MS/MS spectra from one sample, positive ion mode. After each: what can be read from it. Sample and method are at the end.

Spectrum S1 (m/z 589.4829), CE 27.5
#1 m/z 57.0708 intensidad 40 C4H9+
#2 m/z 67.0551 intensidad 31 C5H7+
#3 m/z 81.0706 intensidad 39 C6H9+
#4 m/z 91.0549 intensidad 30 C7H7+
#5 m/z 95.0861 intensidad 39 C7H11+
#6 m/z 105.0704 intensidad 36 C8H9+
#7 m/z 119.0859 intensidad 35 C9H11+
#8 m/z 259.2059 intensidad 62 C18H27O+
#9 m/z 313.2737 intensidad 100 C19H37O3+
#10 m/z 333.2426 intensidad 36 C21H33O3+
Annotation: Likely formula C37H64O5 ([M+H]+, ion C37H65O5+). Likely class: Glycerolipids. Estimated probability 0.92.

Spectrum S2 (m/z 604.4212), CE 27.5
#1 m/z 67.0551 intensidad 31 C5H7+
#2 m/z 79.0550 intensidad 35 C6H7+
#3 m/z 81.0706 intensidad 39 C6H9+
#4 m/z 91.0549 intensidad 60 C7H7+
#5 m/z 93.0706 intensidad 37 C7H9+
#6 m/z 95.0863 intensidad 28 C7H11+
#7 m/z 105.0704 intensidad 33 C8H9+
#8 m/z 119.0859 intensidad 30 C9H11+
#9 m/z 283.1542 intensidad 100 C15H23O5+
#10 m/z 361.2746 intensidad 28 C23H37O3+
Annotation: Likely formula C35H54O7 ([M+NH4]+, ion C35H58NO7+). Estimated probability 0.98.

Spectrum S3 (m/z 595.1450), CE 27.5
#1 m/z 69.0344 intensidad 13 C4H5O+
#2 m/z 85.0291 intensidad 17 C4H5O2+
#3 m/z 107.0496 intensidad 37 C7H7O+
#4 m/z 147.0442 intensidad 13 C9H7O2+
#5 m/z 153.0183 intensidad 32 C7H5O4+
#6 m/z 287.0551 intensidad 39 C15H11O6+
#7 m/z 299.0550 intensidad 15 C16H11O6+
#8 m/z 327.0501 intensidad 77 C17H11O7+
#9 m/z 405.0971 intensidad 100 C23H17O7+ (loss of C7H10O6)
#10 m/z 433.0920 intensidad 49 C24H17O8+ (loss of C6H10O5)
Annotation: Ion formula C30H27O13+; adduct and structure open. Estimated probability 0.97.

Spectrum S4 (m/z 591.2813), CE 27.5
#1 m/z 107.0734 intensidad 13 C7H9N+•
#2 m/z 122.0968 intensidad 100 C8H12N+
#3 m/z 164.0709 intensidad 4
#4 m/z 176.1072 intensidad 4 C11H14NO+
#5 m/z 261.0873 intensidad 13 C13H13N2O4+
#6 m/z 398.1711 intensidad 4
#7 m/z 436.1869 intensidad 6 C24H26N3O5+ (loss of C8H13NO2)
#8 m/z 470.1928 intensidad 4 C24H28N3O7+ (loss of C8H11N)
#9 m/z 573.2719 intensidad 5 C32H37N4O6+ (loss of H2O)
#10 m/z 591.2811 intensidad 4 C32H39N4O7+ (precursor)
Annotation: Ion formula C32H39N4O7+; adduct and structure open. Estimated probability 0.95.

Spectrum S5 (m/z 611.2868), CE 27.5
#1 m/z 391.1920 intensidad 9
#2 m/z 405.2078 intensidad 8
#3 m/z 406.2155 intensidad 7
#4 m/z 421.2391 intensidad 29
#5 m/z 451.2131 intensidad 10
#6 m/z 465.2291 intensidad 29
#7 m/z 479.2456 intensidad 13 C30H31N4O2+ (loss of C5H8O4)
#8 m/z 538.2578 intensidad 14 C32H34N4O4+•
#9 m/z 567.2972 intensidad 17 C34H39N4O4+ (loss of CO2)
#10 m/z 611.2869 intensidad 100 C35H39N4O6+ (precursor)
Annotation: Likely formula C35H38N4O6 ([M+H]+, ion C35H39N4O6+). Likely class: Tetrapyrroles and derivatives. Estimated probability 0.92.
Candidates for C35H38N4O6 [M+H]+, with the chance of each: CCC1=C(C)C2=NC1=CC1=NC(=C(CC(=O)OC)C3=NC(=CC4=NC(=C2)C(CC)=C4C)C(C)C3CCC(=O)O)C(C(=O)O)=C1C (in silico), p=6% | CCC1c2cc3[nH]c4c(c3C)C(=O)C(C(=O)O)c4c3nc(cc4[nH]c(cc(n2)C1C)c(C(C)=O)c4C)C(C)C3CCC(=O)OC, p=6% | something else, p=88%

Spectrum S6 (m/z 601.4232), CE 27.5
#1 m/z 91.0549 intensidad 22 C7H7+
#2 m/z 93.0705 intensidad 35 C7H9+
#3 m/z 105.0703 intensidad 40 C8H9+
#4 m/z 107.0860 intensidad 20 C8H11+
#5 m/z 119.0859 intensidad 42 C9H11+
#6 m/z 145.1013 intensidad 32 C11H13+
#7 m/z 147.0806 intensidad 25 C10H11O+
#8 m/z 165.0912 intensidad 49 C10H13O2+
#9 m/z 221.1537 intensidad 100 C14H21O2+
#10 m/z 601.4240 intensidad 38 C40H57O4+ (precursor)
Annotation: Ion formula C40H57O4+; adduct and structure open. Likely class: Prenol lipids. Estimated probability 0.98.

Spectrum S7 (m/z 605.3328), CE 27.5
#1 m/z 67.0551 intensidad 84 C5H7+
#2 m/z 79.0550 intensidad 96 C6H7+
#3 m/z 81.0342 intensidad 80 C5H5O+
#4 m/z 81.0706 intensidad 55 C6H9+
#5 m/z 91.0549 intensidad 81 C7H7+
#6 m/z 93.0705 intensidad 100 C7H9+
#7 m/z 105.0704 intensidad 50 C8H9+
#8 m/z 107.0860 intensidad 43 C8H11+
#9 m/z 135.1172 intensidad 37 C10H15+
#10 m/z 605.3333 intensidad 83 C33H49O10+ (precursor)
Annotation: Ion formula C33H49O10+; adduct and structure open. Estimated probability 0.96.

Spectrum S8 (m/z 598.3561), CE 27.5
#1 m/z 86.0971 intensidad 100 C5H12N+
#2 m/z 98.0970 intensidad 11 C6H12N+
#3 m/z 127.0503 intensidad 9 C5H7N2O2+
#4 m/z 143.1181 intensidad 18 C7H15N2O+
#5 m/z 211.1807 intensidad 21 C12H23N2O+
#6 m/z 239.1757 intensidad 8 C13H23N2O2+
#7 m/z 467.2614 intensidad 13 C21H35N6O6+ (loss of C6H13NO2)
#8 m/z 485.2723 intensidad 10 C21H37N6O7+ (loss of C6H11NO)
#9 m/z 570.3605 intensidad 14
#10 m/z 580.3457 intensidad 21 C27H46N7O7+ (loss of H2O)
Annotation: Likely formula C27H47N7O8 ([M+H]+, ion C27H48N7O8+). Likely class: Carboxylic acids and derivatives. Estimated probability 0.99.

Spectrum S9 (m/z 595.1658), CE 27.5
#1 m/z 69.0343 intensidad 9 C4H5O+
#2 m/z 71.0500 intensidad 52 C4H7O+
#3 m/z 85.0291 intensidad 63 C4H5O2+
#4 m/z 129.0547 intensidad 16 C6H9O3+
#5 m/z 287.0552 intensidad 100 C15H11O6+
#6 m/z 303.0501 intensidad 60 C15H11O7+
#7 m/z 315.0508 intensidad 12 C16H11O7+
#8 m/z 345.0607 intensidad 20 C17H13O8+
#9 m/z 413.0865 intensidad 13
#10 m/z 449.1082 intensidad 17 C21H21O11+ (loss of C6H10O4)
Annotation: Ion formula C27H31O15+; adduct and structure open. Estimated probability 1.00.

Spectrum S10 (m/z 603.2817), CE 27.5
#1 m/z 96.0813 intensidad 12 C6H10N+
#2 m/z 110.0969 intensidad 24 C7H12N+
#3 m/z 120.0812 intensidad 18 C8H10N+
#4 m/z 138.0915 intensidad 90 C8H12NO+
#5 m/z 166.0865 intensidad 18 C9H12NO2+
#6 m/z 255.1130 intensidad 15 C15H15N2O2+
#7 m/z 313.1185 intensidad 38 C17H17N2O4+
#8 m/z 315.1341 intensidad 100 C17H19N2O4+
#9 m/z 452.2180 intensidad 20 C25H30N3O5+ (loss of C8H9NO2)
#10 m/z 480.2136 intensidad 53 C26H30N3O6+ (loss of C7H9NO)
Annotation: Likely formula C33H38N4O7 ([M+H]+, ion C33H39N4O7+). Likely class: Tetrapyrroles and derivatives. Estimated probability 0.94.

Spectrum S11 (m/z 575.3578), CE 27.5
#1 m/z 55.0551 intensidad 41 C4H7+
#2 m/z 67.0551 intensidad 43 C5H7+
#3 m/z 79.0550 intensidad 53 C6H7+
#4 m/z 81.0706 intensidad 76 C6H9+
#5 m/z 91.0549 intensidad 38 C7H7+
#6 m/z 93.0705 intensidad 32 C7H9+
#7 m/z 105.0703 intensidad 34 C8H9+
#8 m/z 315.1955 intensidad 59 C20H27O3+
#9 m/z 483.3116 intensidad 52 C30H43O5+ (loss of C3H8O3)
#10 m/z 557.3480 intensidad 100 C33H49O7+ (loss of H2O)
Annotation: Ion formula C33H51O8+; adduct and structure open. Estimated probability 0.93.

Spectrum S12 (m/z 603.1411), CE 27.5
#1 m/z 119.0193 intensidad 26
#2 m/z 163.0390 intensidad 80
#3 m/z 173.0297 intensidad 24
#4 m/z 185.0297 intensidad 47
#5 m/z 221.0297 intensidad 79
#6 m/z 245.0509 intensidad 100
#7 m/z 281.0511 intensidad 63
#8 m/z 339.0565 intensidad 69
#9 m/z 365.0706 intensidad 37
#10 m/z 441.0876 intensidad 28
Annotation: Unassigned.

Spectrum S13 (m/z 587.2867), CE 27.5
#1 m/z 107.0735 intensidad 12 C7H9N+•
#2 m/z 122.0968 intensidad 100 C8H12N+
#3 m/z 176.1073 intensidad 6 C11H14NO+
#4 m/z 261.1231 intensidad 4
#5 m/z 287.1394 intensidad 5 C16H19N2O3+
#6 m/z 313.1204 intensidad 4
#7 m/z 315.1344 intensidad 20 C17H19N2O4+
#8 m/z 436.2240 intensidad 30 C25H30N3O4+ (loss of C8H9NO2)
#9 m/z 464.2187 intensidad 26 C26H30N3O5+ (loss of C7H9NO)
#10 m/z 559.2921 intensidad 22 C32H39N4O5+ (loss of CO)
Annotation: Likely formula C33H38N4O6 ([M+H]+, ion C33H39N4O6+). Likely class: Tetrapyrroles and derivatives. Estimated probability 0.95.

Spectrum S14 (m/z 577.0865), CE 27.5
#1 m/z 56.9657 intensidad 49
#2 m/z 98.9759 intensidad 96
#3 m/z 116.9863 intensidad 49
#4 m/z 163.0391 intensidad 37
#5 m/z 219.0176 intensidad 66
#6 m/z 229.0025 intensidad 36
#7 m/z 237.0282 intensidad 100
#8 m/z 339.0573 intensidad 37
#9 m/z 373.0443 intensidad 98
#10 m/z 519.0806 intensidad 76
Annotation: Unknown.

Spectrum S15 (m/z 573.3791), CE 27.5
#1 m/z 67.0551 intensidad 66 C5H7+
#2 m/z 79.0550 intensidad 73 C6H7+
#3 m/z 81.0707 intensidad 100 C6H9+
#4 m/z 91.0549 intensidad 56 C7H7+
#5 m/z 93.0706 intensidad 54 C7H9+
#6 m/z 95.0862 intensidad 35 C7H11+
#7 m/z 105.0704 intensidad 54 C8H9+
#8 m/z 119.0860 intensidad 36 C9H11+
#9 m/z 147.1171 intensidad 34 C11H15+
#10 m/z 275.2010 intensidad 53 C18H27O2+
Annotation: Ion formula C34H53O7+; adduct and structure open. Estimated probability 0.95.

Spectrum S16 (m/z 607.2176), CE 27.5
#1 m/z 147.0443 intensidad 22 C9H7O2+
#2 m/z 203.0341 intensidad 100 C11H7O4+
#3 m/z 213.0547 intensidad 9 C13H9O3+
#4 m/z 241.0495 intensidad 7 C14H9O4+
#5 m/z 251.1647 intensidad 8 C15H23O3+
#6 m/z 279.1594 intensidad 20 C16H23O4+
#7 m/z 369.1701 intensidad 9 C22H25O5+
#8 m/z 397.1653 intensidad 23 C23H25O6+
#9 m/z 481.1860 intensidad 67 C27H29O8+ (loss of C6H6O3)
#10 m/z 607.2153 intensidad 48 C33H35O11+ (precursor)
Annotation: Tentative composition C33H35O11+. Estimated probability 0.57.

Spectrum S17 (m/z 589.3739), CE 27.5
#1 m/z 55.0551 intensidad 37 C4H7+
#2 m/z 67.0551 intensidad 59 C5H7+
#3 m/z 79.0550 intensidad 70 C6H7+
#4 m/z 81.0706 intensidad 60 C6H9+
#5 m/z 91.0549 intensidad 58 C7H7+
#6 m/z 93.0705 intensidad 67 C7H9+
#7 m/z 105.0704 intensidad 36 C8H9+
#8 m/z 281.1752 intensidad 39 C16H25O4+
#9 m/z 291.1957 intensidad 100 C18H27O3+
#10 m/z 571.3635 intensidad 73 C34H51O7+ (loss of H2O)
Annotation: Ion formula C34H53O8+; adduct and structure open. Estimated probability 0.95.

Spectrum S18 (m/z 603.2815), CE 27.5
#1 m/z 108.0812 intensidad 16 C7H10N+
#2 m/z 110.0968 intensidad 23 C7H12N+
#3 m/z 120.0811 intensidad 30 C8H10N+
#4 m/z 138.0914 intensidad 100 C8H12NO+
#5 m/z 174.0915 intensidad 15 C11H12NO+
#6 m/z 315.1337 intensidad 47
#7 m/z 452.2185 intensidad 47 C25H30N3O5+ (loss of C8H9NO2)
#8 m/z 480.2133 intensidad 59 C26H30N3O6+ (loss of C7H9NO)
#9 m/z 557.2761 intensidad 21 C32H37N4O5+ (loss of CH2O2)
#10 m/z 575.2866 intensidad 31 C32H39N4O6+ (loss of CO)
Annotation: Likely formula C33H38N4O7 ([M+H]+, ion C33H39N4O7+). Likely class: Tetrapyrroles and derivatives. Estimated probability 0.93.

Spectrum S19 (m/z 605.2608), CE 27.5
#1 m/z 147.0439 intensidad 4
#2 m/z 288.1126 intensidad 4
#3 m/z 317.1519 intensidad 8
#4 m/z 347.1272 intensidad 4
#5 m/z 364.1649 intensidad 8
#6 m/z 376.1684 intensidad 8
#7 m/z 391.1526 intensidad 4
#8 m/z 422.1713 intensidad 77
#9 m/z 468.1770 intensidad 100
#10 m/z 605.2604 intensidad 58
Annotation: No confident match or formula.

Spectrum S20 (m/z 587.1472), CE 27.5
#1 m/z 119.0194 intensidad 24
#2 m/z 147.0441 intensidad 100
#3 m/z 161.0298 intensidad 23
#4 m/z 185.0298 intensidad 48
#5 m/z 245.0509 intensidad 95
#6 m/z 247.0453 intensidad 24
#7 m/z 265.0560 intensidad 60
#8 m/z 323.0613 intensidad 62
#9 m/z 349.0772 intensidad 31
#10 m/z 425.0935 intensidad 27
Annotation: No confident match or formula.

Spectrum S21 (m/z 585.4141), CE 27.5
#1 m/z 67.0551 intensidad 80 C5H7+
#2 m/z 79.0550 intensidad 92 C6H7+
#3 m/z 81.0706 intensidad 68 C6H9+
#4 m/z 91.0548 intensidad 100 C7H7+
#5 m/z 93.0705 intensidad 84 C7H9+
#6 m/z 95.0862 intensidad 55 C7H11+
#7 m/z 105.0704 intensidad 86 C8H9+
#8 m/z 119.0859 intensidad 69 C9H11+
#9 m/z 147.1169 intensidad 43 C11H15+
#10 m/z 281.1749 intensidad 61 C16H25O4+
Annotation: Ion formula C36H57O6+; adduct and structure open. Estimated probability 0.94.

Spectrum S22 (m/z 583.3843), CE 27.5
#1 m/z 55.0552 intensidad 22 C4H7+
#2 m/z 69.0708 intensidad 25 C5H9+
#3 m/z 83.0862 intensidad 20 C6H11+
#4 m/z 93.0704 intensidad 20 C7H9+
#5 m/z 111.0081 intensidad 26 C5H3O3+
#6 m/z 251.1645 intensidad 37 C15H23O3+
#7 m/z 265.1796 intensidad 20
#8 m/z 279.1593 intensidad 100 C16H23O4+
#9 m/z 293.1749 intensidad 62 C17H25O4+
#10 m/z 565.3734 intensidad 28
Annotation: Tentative composition C32H55O9+. Estimated probability 0.80.

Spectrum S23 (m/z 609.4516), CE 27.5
#1 m/z 67.0551 intensidad 27 C5H7+
#2 m/z 79.0550 intensidad 17 C6H7+
#3 m/z 81.0706 intensidad 25 C6H9+
#4 m/z 93.0705 intensidad 17 C7H9+
#5 m/z 95.0861 intensidad 21 C7H11+
#6 m/z 105.0703 intensidad 16 C8H9+
#7 m/z 157.1014 intensidad 16 C12H13+
#8 m/z 169.1014 intensidad 16 C13H13+
#9 m/z 591.4399 intensidad 16
#10 m/z 609.4516 intensidad 100 C39H61O5+ (precursor)
Annotation: Ion formula C39H61O5+; adduct and structure open. Estimated probability 0.95.

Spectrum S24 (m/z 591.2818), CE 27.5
#1 m/z 106.0657 intensidad 3
#2 m/z 107.0735 intensidad 14 C7H9N+•
#3 m/z 122.0968 intensidad 100 C8H12N+
#4 m/z 164.0707 intensidad 3
#5 m/z 181.0975 intensidad 2
#6 m/z 470.1932 intensidad 4
#7 m/z 591.2803 intensidad 3 C32H39N4O7+ (precursor)
Annotation: Ion formula C32H39N4O7+; adduct and structure open. Estimated probability 0.95.

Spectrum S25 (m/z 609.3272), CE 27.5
#1 m/z 67.0551 intensidad 78 C5H7+
#2 m/z 79.0549 intensidad 91 C6H7+
#3 m/z 81.0342 intensidad 64 C5H5O+
#4 m/z 81.0706 intensidad 75 C6H9+
#5 m/z 91.0548 intensidad 100 C7H7+
#6 m/z 93.0704 intensidad 89 C7H9+
#7 m/z 105.0704 intensidad 56 C8H9+
#8 m/z 121.1017 intensidad 37 C9H13+
#9 m/z 133.1014 intensidad 37 C10H13+
#10 m/z 447.2743 intensidad 79 C26H39O6+ (loss of C6H10O5)
Annotation: Tentative composition C32H49O11+. Estimated probability 0.81.

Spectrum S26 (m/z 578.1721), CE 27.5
#1 m/z 85.0291 intensidad 58 C4H5O2+
#2 m/z 87.0084 intensidad 31 C3H3O3+
#3 m/z 97.0290 intensidad 35 C5H5O2+
#4 m/z 109.0289 intensidad 31 C6H5O2+
#5 m/z 127.0393 intensidad 54 C6H7O3+
#6 m/z 163.0392 intensidad 55 C9H7O3+
#7 m/z 189.0549 intensidad 37 C11H9O3+
#8 m/z 231.0681 intensidad 37 C16H9NO+•
#9 m/z 259.0605 intensidad 100 C14H11O5+
#10 m/z 277.0711 intensidad 54 C14H13O6+
Annotation: Tentative composition C23H32NO16+. Estimated probability 0.65.

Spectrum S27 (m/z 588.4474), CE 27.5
#1 m/z 57.0708 intensidad 39 C4H9+
#2 m/z 67.0551 intensidad 33 C5H7+
#3 m/z 81.0706 intensidad 40 C6H9+
#4 m/z 93.0704 intensidad 28 C7H9+
#5 m/z 95.0863 intensidad 26 C7H11+
#6 m/z 241.1436 intensidad 28 C13H21O4+
#7 m/z 313.2740 intensidad 100 C19H37O3+
#8 m/z 315.1803 intensidad 40 C16H27O6+
#9 m/z 521.3839 intensidad 51 C31H53O6+ (loss of CH9NO2)
#10 m/z 553.4094 intensidad 33
Annotation: Likely formula C32H58O8 ([M+NH4]+, ion C32H62NO8+). Estimated probability 1.00.

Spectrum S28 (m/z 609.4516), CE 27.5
#1 m/z 67.0551 intensidad 26 C5H7+
#2 m/z 79.0550 intensidad 17 C6H7+
#3 m/z 81.0706 intensidad 24 C6H9+
#4 m/z 91.0548 intensidad 15 C7H7+
#5 m/z 93.0705 intensidad 17 C7H9+
#6 m/z 95.0861 intensidad 20 C7H11+
#7 m/z 105.0703 intensidad 17 C8H9+
#8 m/z 119.0858 intensidad 15 C9H11+
#9 m/z 169.1015 intensidad 16 C13H13+
#10 m/z 609.4518 intensidad 100 C39H61O5+ (precursor)
Annotation: Ion formula C39H61O5+; adduct and structure open. Estimated probability 0.95.

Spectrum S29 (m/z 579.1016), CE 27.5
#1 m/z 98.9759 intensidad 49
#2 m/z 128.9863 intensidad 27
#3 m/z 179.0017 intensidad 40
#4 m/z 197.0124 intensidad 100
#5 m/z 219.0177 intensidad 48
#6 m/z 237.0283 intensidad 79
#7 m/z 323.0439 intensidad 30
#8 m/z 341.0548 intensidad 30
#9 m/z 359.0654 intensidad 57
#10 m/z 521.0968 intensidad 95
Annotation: Not annotated.

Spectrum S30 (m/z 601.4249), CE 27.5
#1 m/z 91.0548 intensidad 25 C7H7+
#2 m/z 93.0706 intensidad 38 C7H9+
#3 m/z 105.0704 intensidad 46 C8H9+
#4 m/z 119.0859 intensidad 42 C9H11+
#5 m/z 121.1015 intensidad 25 C9H13+
#6 m/z 133.1015 intensidad 27 C10H13+
#7 m/z 145.1014 intensidad 34 C11H13+
#8 m/z 165.0913 intensidad 52 C10H13O2+
#9 m/z 221.1538 intensidad 100 C14H21O2+
#10 m/z 601.4270 intensidad 31 C40H57O4+ (precursor)
Annotation: Ion formula C40H57O4+; adduct and structure open. Likely class: Prenol lipids. Estimated probability 0.98.

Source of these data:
Species named by the depositors: Nephrolepis auriculata
Instrument: Q Exactive
Data set: Reference metabolome of Nephrolepis auriculata, several tissues, redundant spectra removed
